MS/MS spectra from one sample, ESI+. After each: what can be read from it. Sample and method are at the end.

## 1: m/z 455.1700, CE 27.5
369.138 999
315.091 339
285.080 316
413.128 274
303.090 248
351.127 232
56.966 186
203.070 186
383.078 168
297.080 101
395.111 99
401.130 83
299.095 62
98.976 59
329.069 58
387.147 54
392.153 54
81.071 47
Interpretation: Unknown.

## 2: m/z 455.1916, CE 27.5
189.128 999 C13H17O+
191.143 440 C13H19O+
135.081 272 C9H11O+
85.029 195 C4H5O2+
127.039 162 C6H7O3+
81.034 156 C5H5O+
147.081 155 C10H11O+
69.034 153 C4H5O+
151.076 148 C9H11O2+
95.050 141 C6H7O+
107.086 135 C8H11+
207.138 131 C13H19O2+
109.029 109 C6H5O2+
119.086 102 C9H11+
87.008 99 C3H3O3+
131.086 95 C10H11+
109.065 85 C7H9O+
97.029 83 C5H5O2+
Interpretation: The ion is C22H31O10+.

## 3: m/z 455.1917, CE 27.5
189.128 999 C13H17O+
191.143 402 C13H19O+
135.081 265 C9H11O+
85.029 232 C4H5O2+
69.034 198 C4H5O+
147.081 189 C10H11O+
127.039 187 C6H7O3+
151.076 186 C9H11O2+
81.034 159 C5H5O+
107.086 152 C8H11+
207.138 146 C13H19O2+
119.086 138 C9H11+
95.050 124 C6H7O+
97.029 117 C5H5O2+
131.086 113 C10H11+
109.029 111 C6H5O2+
87.008 110 C3H3O3+
109.065 105 C7H9O+
Interpretation: The ion is C22H31O10+.

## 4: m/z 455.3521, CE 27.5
207.174 999 C14H23O+
455.352 955 C30H47O3+ (precursor)
229.159 864 C16H21O+
189.164 449 C14H21+
233.154 422 C15H21O2+
437.342 394 C30H45O2+ (loss of H2O)
247.169 307 C16H23O2+
135.117 267 C10H15+
133.101 240 C10H13+
119.086 239 C9H11+
107.086 195 C8H11+
215.143 180 C15H19O+
95.086 169 C7H11+
147.117 157 C11H15+
93.071 150 C7H9+
81.071 139 C6H9+
105.070 132 C8H9+
187.112 123 C13H15O+
Interpretation: The ion is C30H47O3+. Class: Prenol lipids.

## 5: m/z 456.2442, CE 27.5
145.122 999 C8H17O2+
109.102 631 C8H13+
127.112 464 C8H15O+
69.034 172 C4H5O+
85.029 157 C4H5O2+
115.040 127 C5H7O3+
97.029 124 C5H5O2+
133.050 119 C5H9O4+
83.086 100 C6H11+
67.055 89 C5H7+
57.034 82 C3H5O+
87.045 76 C4H7O2+
73.029 64 C3H5O2+
127.040 57 C6H7O3+
69.071 54 C5H9+
69.923 53
71.050 48 C4H7O+
86.097 42
Interpretation: C19H38NO11+; most likely C19H34O11 as [M+NH4]+. No structure assigned. Class: Fatty Acyls.

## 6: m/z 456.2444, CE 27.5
59.050 999 C3H7O+
191.164 476 C10H23O3+
115.112 288 C7H15O+
85.029 168 C4H5O2+
57.071 142 C4H9+
127.039 102 C6H7O3+
87.008 83 C3H3O3+
69.034 77 C4H5O+
81.034 69 C5H5O+
173.154 63 C10H21O2+
97.029 61 C5H5O2+
105.019 57 C3H5O4+
109.029 54 C6H5O2+
294.171 40 C16H24NO4+
145.050 31
99.045 30
159.030 27
250.182 25
Interpretation: C19H38NO11+; most likely C19H34O11 as [M+NH4]+. No structure assigned. Class: Fatty Acyls.

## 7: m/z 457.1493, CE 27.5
381.133 999 C22H21O6+ (loss of C2H4O3)
351.086 450 C20H15O6+
411.144 305 C23H23O7+ (loss of CH2O2)
379.118 275 C22H19O6+ (loss of C2H6O3)
163.039 167 C9H7O3+
195.065 150 C10H11O4+
319.096 103 C20H15O4+
351.124 103 C21H19O5+
337.107 102 C20H17O5+
321.076 94 C19H13O5+
457.150 87 C24H25O9+ (precursor)
304.073 66
165.091 62 C10H13O2+
109.102 59 C8H13+
81.071 47 C6H9+
365.103 42 C21H17O6+ (loss of C3H8O3)
207.066 41 C11H11O4+
167.034 38
Interpretation: Ion formula probably C24H25O9+.

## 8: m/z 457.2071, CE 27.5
133.101 999 C10H13+
191.143 470 C13H19O+
137.096 460 C9H13O+
107.086 161 C8H11+
173.133 111 C13H17+
209.153 105 C13H21O2+
81.071 84 C6H9+
121.102 84 C9H13+
149.133 80 C11H17+
135.081 78 C9H11O+
105.070 66 C8H9+
109.101 60 C8H13+
69.034 59 C4H5O+
131.086 58 C10H11+
79.055 53 C6H7+
91.055 53 C7H7+
122.073 49
85.029 40 C4H5O2+
Interpretation: The ion is C22H33O10+. Class: Fatty Acyls.

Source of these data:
Species named by the depositors: Amorpha fruticosa
Mass spectrometer: Q Exactive
Study: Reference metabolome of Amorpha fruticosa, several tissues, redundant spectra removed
